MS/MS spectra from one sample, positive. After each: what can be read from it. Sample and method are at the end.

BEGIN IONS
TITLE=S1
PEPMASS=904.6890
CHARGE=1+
71.0860 15 C5H11+
85.1013 12 C6H13+
87.0444 21 C4H7O2+
89.0600 100 C4H9O2+
97.1011 5 C7H13+
111.1171 4
117.0910 5 C6H13O2+
133.0854 47 C6H13O3+
177.1127 6 C8H17O4+
233.9471 4
249.1425 4
282.8234 4
406.4589 4
870.4671 4
END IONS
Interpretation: Ion C46H98NO15+, likely [M+NH4]+ of C46H94O15; structure open. Observed at 12.6 min.
Possible structures for C46H94O15 [M+NH4]+ (probability): CCCCCCCCCCCCCCCCCCOCCOCCOCCOCCOCCOCCOCCOCCOCCOCCOCCOCCOCCOCCO (49%); something else (51%)

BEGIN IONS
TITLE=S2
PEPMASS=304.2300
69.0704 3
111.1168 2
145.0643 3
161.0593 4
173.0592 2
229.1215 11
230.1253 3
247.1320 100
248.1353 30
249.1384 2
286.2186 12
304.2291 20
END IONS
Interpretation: Unknown. Observed at 11.4 min.

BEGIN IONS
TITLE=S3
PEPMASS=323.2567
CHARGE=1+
67.0547 11 C5H7+
69.0703 12 C5H9+
81.0704 32 C6H9+
95.0860 35 C7H11+
107.0855 11 C8H11+
109.1013 15 C8H13+
119.0855 16 C9H11+
135.1169 12 C10H15+
147.1165 13 C11H15+
161.1326 11 C12H17+
245.2261 15 C18H29+ (C2H6O3 lost)
259.2419 47 C19H31+ (CH2O2 + H2O lost)
277.2510 100 C19H33O+ (CH2O2 lost)
305.2469 13 C20H33O2+ (H2O lost)
END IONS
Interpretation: The ion is C20H35O3+. Observed at 11.2 min.

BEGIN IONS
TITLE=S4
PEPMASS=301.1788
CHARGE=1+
69.0704 7 C5H9+
71.0496 13 C4H7O+
161.0587 5 C10H9O2+
175.0747 57 C11H11O2+
176.0778 4
185.0593 6 C12H9O2+
187.0748 8 C12H11O2+
191.0695 8 C11H11O3+
227.1057 13 C15H15O2+ (C4H10O lost)
231.1370 100 C15H19O2+ (C4H6O lost)
232.1406 12
243.1369 17 C16H19O2+ (C3H6O lost)
245.1163 55 C15H17O3+ (C4H8 lost)
246.1189 6
END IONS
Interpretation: The ion is C19H25O3+. Observed at 10.6 min.

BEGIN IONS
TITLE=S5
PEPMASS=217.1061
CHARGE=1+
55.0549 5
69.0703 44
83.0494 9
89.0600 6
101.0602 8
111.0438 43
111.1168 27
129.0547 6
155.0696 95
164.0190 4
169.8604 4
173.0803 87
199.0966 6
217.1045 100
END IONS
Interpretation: Unassigned. Observed at 10.4 min.

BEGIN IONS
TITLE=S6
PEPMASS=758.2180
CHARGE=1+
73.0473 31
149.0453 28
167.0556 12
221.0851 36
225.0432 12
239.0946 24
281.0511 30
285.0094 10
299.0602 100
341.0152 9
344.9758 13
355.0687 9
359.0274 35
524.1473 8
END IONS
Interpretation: No confident match or formula. Observed at 13.0 min.

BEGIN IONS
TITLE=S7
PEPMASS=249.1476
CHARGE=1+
133.0643 16 C9H9O+
137.0594 20 C8H9O2+
147.0804 8 C10H11O+
151.0385 33 C8H7O3+ (C7H14 lost)
161.0592 100 C10H9O2+ (C5H12O lost)
161.0956 11 C11H13O+ (C4H8O2 lost)
162.0633 7
163.0749 31 C10H11O2+ (C5H10O lost)
165.0541 75 C9H9O3+ (C6H12 lost)
175.0747 61 C11H11O2+ (C4H10O lost)
179.0695 9 C10H11O3+ (C5H10 lost)
189.0905 16 C12H13O2+ (C3H8O lost)
231.1382 9 C15H19O2+ (H2O lost)
249.1477 43 C15H21O3+ precursor
END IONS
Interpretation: The ion is C15H21O3+. Observed at 11.5 min.

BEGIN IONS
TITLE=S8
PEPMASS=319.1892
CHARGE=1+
75.0267 10
145.0643 35 C10H9O+
155.0601 10
161.0599 7 C10H9O2+
173.1316 11 C13H17+
189.0908 19 C12H13O2+
217.1227 8 C14H17O2+
229.1226 7 C15H17O2+ (C4H10O2 lost)
235.1324 7 C14H19O3+ (C5H8O lost)
245.1163 23 C15H17O3+ (C4H10O lost)
247.1321 100 C15H19O3+ (C4H8O lost)
248.1356 11
259.1331 8 C16H19O3+ (C3H8O lost)
301.1776 13
END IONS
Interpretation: Best ion formula, uncertain: C19H27O4+. Observed at 10.2 min.

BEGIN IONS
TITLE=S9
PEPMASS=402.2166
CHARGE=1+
236.1288 5
237.1376 18 C16H17N2+
279.1484 3
305.1516 4
305.2001 18 C21H25N2+ (C4H3NO2 lost)
306.1584 3
318.1224 69 C19H16N3O2+ (C6H12 lost)
319.1262 11
332.1379 5 C20H18N3O2+ (C5H10 lost)
333.1453 100 C20H19N3O2+•
334.1519 30
346.1534 8 C21H20N3O2+ (C4H8 lost)
387.1936 3
402.2166 33 C25H28N3O2+ precursor
END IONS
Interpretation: Ion C25H28N3O2+, likely [M+H]+ of C25H27N3O2; structure open. Observed at 10.6 min.

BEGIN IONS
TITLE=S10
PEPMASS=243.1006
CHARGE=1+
55.0548 22 C4H7+
67.0547 22 C5H7+
169.1010 22 C13H13+ (C2H2O3 lost)
173.0596 29 C11H9O2+ (C4H6O lost)
175.0384 57 C10H7O3+ (C5H8 lost)
179.0854 31 C14H11+ (CH2O2 + H2O lost)
182.0728 24 C13H10O+•
188.0461 85 C11H8O3+•
189.0546 41 C11H9O3+ (C4H6 lost)
197.0955 79 C14H13O+ (CH2O2 lost)
201.0538 71 C12H9O3+ (C3H6 lost)
215.1059 50 C14H15O2+ (CO lost)
225.0904 60 C15H13O2+ (H2O lost)
243.1007 100 C15H15O3+ precursor
END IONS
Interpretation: The ion is C15H15O3+. Observed at 10.8 min.

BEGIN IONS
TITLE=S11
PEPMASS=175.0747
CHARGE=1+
69.0341 5 C4H5O+
91.0543 3 C7H7+ (C4H4O2 lost)
105.0334 4 C7H5O+ (C4H6O lost)
105.0698 1 C8H9+ (C3H2O2 lost)
113.9371 1
119.0854 5 C9H11+ (C2O2 lost)
128.0619 1
129.0696 23 C10H9+ (CH2O2 lost)
130.0731 1
147.0800 17 C10H11O+ (CO lost)
148.8162 1
157.0645 4 C11H9O+ (H2O lost)
160.0516 12 C10H8O2+•
175.0750 100 C11H11O2+ precursor
END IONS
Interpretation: The ion is C11H11O2+. Observed at 10.7 min.

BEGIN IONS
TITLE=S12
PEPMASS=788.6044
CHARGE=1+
57.0704 15 C4H9+
69.0702 5 C5H9+
71.0859 8 C5H11+
83.0859 3
85.1015 5 C6H13+
87.0442 6 C4H7O2+
89.0600 100 C4H9O2+
95.1165 3
97.1012 4
117.0906 5 C6H13O2+
133.0855 36 C6H13O3+
177.1116 4 C8H17O4+
396.0414 4
END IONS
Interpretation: Ion C40H86NO13+, likely [M+NH4]+ of C40H82O13; structure open. Observed at 11.7 min.
Possible structures for C40H82O13 [M+NH4]+ (probability): CCCCCCCCCCCCCCCCOCCOCCOCCOCCOCCOCCOCCOCCOCCOCCOCCOCCO (48%); CCCCCCCCCCCCC(CC)COCCOCCOCCOCCOCCOCCOCCOCCOCCOCCOCCOCCO (3%); something else (49%)

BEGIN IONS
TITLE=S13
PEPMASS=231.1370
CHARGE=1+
69.0704 20 C5H9+
129.0696 2
147.0799 2
161.0591 9 C10H9O2+ (C5H10 lost)
175.0748 100 C11H11O2+ (C4H8 lost)
176.0781 8
231.1372 51 C15H19O2+ precursor
END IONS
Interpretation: Ion C15H19O2+, likely [M+H]+ of C15H18O2; structure open. Observed at 10.8 min.

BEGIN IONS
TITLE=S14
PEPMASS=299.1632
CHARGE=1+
69.0704 8 C5H9+
81.0703 8 C6H9+
173.0593 17 C11H9O2+
175.0383 5 C10H7O3+
188.0460 8
189.0539 13 C11H9O3+
197.0954 18 C14H13O+
199.0750 7 C13H11O2+
201.0541 13 C12H9O3+ (C7H14 lost)
215.1060 28 C14H15O2+ (C5H8O lost)
225.0902 45 C15H13O2+ (C4H10O lost)
243.1007 100 C15H15O3+ (C4H8 lost)
244.1062 16
299.1639 9 C19H23O3+ precursor
END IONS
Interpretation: The ion is C19H23O3+. Observed at 10.8 min.
Possible structures for C19H22O3 [M+H]+ (probability): Auroglaucin, CC=CC=CC=Cc1c(O)cc(CC=C(C)C)c(O)c1C=O (33%); CCCC=C1OC1=Cc1ccc(CC=C(C)C)c(O)c1C=O (4%); something else (63%)

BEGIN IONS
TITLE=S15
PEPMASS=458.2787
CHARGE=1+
69.0704 12 C5H9+
254.0917 15 C14H12N3O2+
266.0914 48 C15H12N3O2+
318.1225 9 C19H16N3O2+
320.1376 9 C19H18N3O2+
321.1453 17 C19H19N3O2+•
322.1525 26
333.1449 19 C20H19N3O2+•
334.1528 100 C20H20N3O2+
335.1566 16
346.1530 36 C21H20N3O2+
389.2075 12 C24H27N3O2+•
390.2147 10
402.2171 13 C25H28N3O2+ (C4H8 lost)
END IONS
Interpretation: Ion C29H36N3O2+, likely [M+H]+ of C29H35N3O2; structure open. Observed at 10.2 min.
Possible structures for C29H35N3O2 [M+H]+ (probability): C=CC(C)(C)c1[nH]c2c(CC=C(C)C)cc(CC=C(C)C)cc2c1C=c1nc(O)c(=C)[nH]c1=O (9%); C=CC(C)(C)c1[nH]c2ccc(CC=C(C)C)c(CC=C(C)C)c2c1C=c1nc(O)c(=C)[nH]c1=O (3%); something else (88%)

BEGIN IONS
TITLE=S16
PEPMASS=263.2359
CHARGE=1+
67.0548 57 C5H7+
79.0547 15 C6H7+
81.0703 98 C6H9+
93.0701 18 C7H9+
95.0857 100 C7H11+
109.1012 64 C8H13+
121.1008 21 C9H13+
123.1168 26 C9H15+
133.1013 20 C10H13+
135.1164 16 C10H15+
147.1163 16 C11H15+
161.1325 17 C12H17+
245.2256 46 C18H29+ (H2O lost)
263.2364 66 C18H31O+ precursor
END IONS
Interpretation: The ion is C18H31O+. Observed at 10.7 min.

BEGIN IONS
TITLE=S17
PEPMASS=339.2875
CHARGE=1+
55.0549 35 C4H7+
57.0707 37 C4H9+
67.0547 65 C5H7+
69.0703 93 C5H9+
81.0701 73 C6H9+
83.0859 70 C6H11+
93.0699 44 C7H9+
95.0856 100 C7H11+
97.1012 54 C7H13+
107.0856 27 C8H11+
109.1013 52 C8H13+
121.1009 57 C9H13+
135.1164 48 C10H15+
339.2885 67 C21H39O3+ precursor
END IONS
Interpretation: The ion is C21H39O3+. Observed at 11.3 min.

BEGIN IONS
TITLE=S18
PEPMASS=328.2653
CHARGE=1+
75.0265 100 C3H7S+
93.0369 36 C3H9OS+
98.9844 6
117.0729 18 C6H13S+
286.2188 11 C16H32NOS+ (C3H6 lost)
304.2293 16
305.2319 2
END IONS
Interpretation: Best formula C19H37NOS as [M+H]+; not identified further. Observed at 13.5 min.

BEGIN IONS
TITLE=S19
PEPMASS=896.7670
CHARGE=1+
67.0548 64 C5H7+
69.0705 14 C5H9+
79.0547 24 C6H7+
81.0703 100 C6H9+
93.0702 27 C7H9+
95.0857 74 C7H11+
107.0857 24 C8H11+
109.1012 35 C8H13+
121.1009 22 C9H13+
123.1169 21 C9H15+
133.1012 17 C10H13+
135.1166 15 C10H15+
263.2371 25 C18H31O+
599.5025 14 C39H67O4+
END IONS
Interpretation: Best ion formula, uncertain: C57H102NO6+. Observed at 13.9 min.

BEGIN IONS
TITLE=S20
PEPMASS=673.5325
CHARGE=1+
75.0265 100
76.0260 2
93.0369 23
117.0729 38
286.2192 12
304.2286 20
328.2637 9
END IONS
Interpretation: Not annotated. Observed at 10.5 min.

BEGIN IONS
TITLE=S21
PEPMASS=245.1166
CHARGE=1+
81.0702 6 C6H9+
114.9060 7
129.8606 6
148.8127 7
161.0602 8 C10H9O2+ (C5H8O lost)
167.0339 7
175.0759 27 C11H11O2+ (C4H6O lost)
187.0751 24 C12H11O2+ (C3H6O lost)
188.0462 24 C11H8O3+•
189.0526 7
212.0825 8 C14H12O2+•
223.8483 6
227.1066 30 C15H15O2+ (H2O lost)
245.1165 100 C15H17O3+ precursor
END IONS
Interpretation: The ion is C15H17O3+. Observed at 11.0 min.

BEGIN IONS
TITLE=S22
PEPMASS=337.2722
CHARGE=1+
55.0549 22 C4H7+
67.0547 83 C5H7+
69.0705 50 C5H9+
79.0546 19 C6H7+
81.0703 100 C6H9+
83.0859 37 C6H11+
93.0703 27 C7H9+
95.0858 98 C7H11+
97.1016 23 C7H13+
107.0857 20 C8H11+
109.1013 49 C8H13+
121.1010 26 C9H13+
133.1015 26 C10H13+
337.2735 46 C21H37O3+ precursor
END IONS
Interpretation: The ion is C21H37O3+. Observed at 10.7 min.

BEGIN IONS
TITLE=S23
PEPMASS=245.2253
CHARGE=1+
81.0704 10 C6H9+
91.0548 7 C7H7+
93.0702 10 C7H9+
95.0856 9 C7H11+
121.1014 25 C9H13+
133.1012 16 C10H13+
135.1167 8 C10H15+
145.9910 8
147.1166 13 C11H15+ (C7H14 lost)
161.1322 28 C12H17+ (C6H12 lost)
163.1484 8 C12H19+ (C6H10 lost)
175.1479 12 C13H19+ (C5H10 lost)
189.8647 7
245.2255 100 C18H29+ precursor
END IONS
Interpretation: The ion is C18H29+. Observed at 10.6 min.

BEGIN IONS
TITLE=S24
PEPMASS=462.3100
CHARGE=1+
69.0704 11
198.1272 48 C14H16N+
210.1273 17 C15H16N+
211.1342 11 C15H17N+•
266.1894 53 C19H24N+
270.1228 43 C15H16N3O2+
278.1894 15 C20H24N+
279.1969 17 C20H25N+•
334.2512 22 C24H32N+
337.1730 10
338.1842 100 C20H24N3O2+
339.1881 15
406.2478 59 C25H32N3O2+ (C4H8 lost)
407.2515 10
END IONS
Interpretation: [M+H]+, C29H39N3O2, CC(C)=CCc1cc(CC=C(C)C)c2[nH]c(C(C)(C)C=C)c(CC3NC(=O)C(C)NC3=O)c2c1, echinulin [level 2]. Observed at 10.1 min.

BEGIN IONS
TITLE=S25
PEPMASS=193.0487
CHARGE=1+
59.0498 11
106.1319 2
119.0491 5 C8H7O+ (C2H2O3 lost)
145.1374 2
165.0542 22 C9H9O3+ (CO lost)
169.1129 2
193.0490 100 C10H9O4+ precursor
END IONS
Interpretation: The ion is C10H9O4+. Observed at 11.2 min.

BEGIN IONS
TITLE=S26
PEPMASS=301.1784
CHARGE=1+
161.0591 17 C10H9O2+
163.0746 3 C10H11O2+
173.0592 5 C11H9O2+
175.0387 5 C10H7O3+
175.0745 5 C11H11O2+
177.0542 4
189.0539 22 C11H9O3+
190.0591 3
191.0693 3
203.0695 4 C12H11O3+ (C7H14 lost)
217.1217 8 C14H17O2+ (C5H8O lost)
227.1056 13 C15H15O2+ (C4H10O lost)
245.1162 100 C15H17O3+ (C4H8 lost)
246.1197 11
END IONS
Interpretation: C19H24O3, [M+H]+, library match (level 2). SMILES CCCC=CC=Cc1c(O)cc(C=CC(C)C)c(O)c1C=O. Observed at 11.1 min.

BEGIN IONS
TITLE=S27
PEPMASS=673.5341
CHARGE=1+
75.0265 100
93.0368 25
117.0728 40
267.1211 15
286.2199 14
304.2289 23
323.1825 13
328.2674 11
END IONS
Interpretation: Unassigned. Observed at 11.1 min.

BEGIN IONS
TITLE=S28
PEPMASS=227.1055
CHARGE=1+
69.0707 6 C5H9+
83.0859 8
95.0862 8 C7H11+
98.9844 7
114.0916 27
158.1316 5
175.0743 6 C11H11O2+ (C4H4 lost)
181.1009 8 C14H13+ (CH2O2 lost)
183.1178 5
186.2216 10
199.1111 9 C14H15O+ (CO lost)
209.0965 13 C15H13O+ (H2O lost)
212.0821 50 C14H12O2+•
227.1062 100 C15H15O2+ precursor
END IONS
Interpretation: The ion is C15H15O2+. Observed at 10.7 min.

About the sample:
Listed for the study as a whole: Bacteria, Fungi
Mass spectrometer: Q Exactive Plus
Material: building material coupon swab
Setting: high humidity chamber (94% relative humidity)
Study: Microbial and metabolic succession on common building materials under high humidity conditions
Tags: metabolomics, built environment
MassIVE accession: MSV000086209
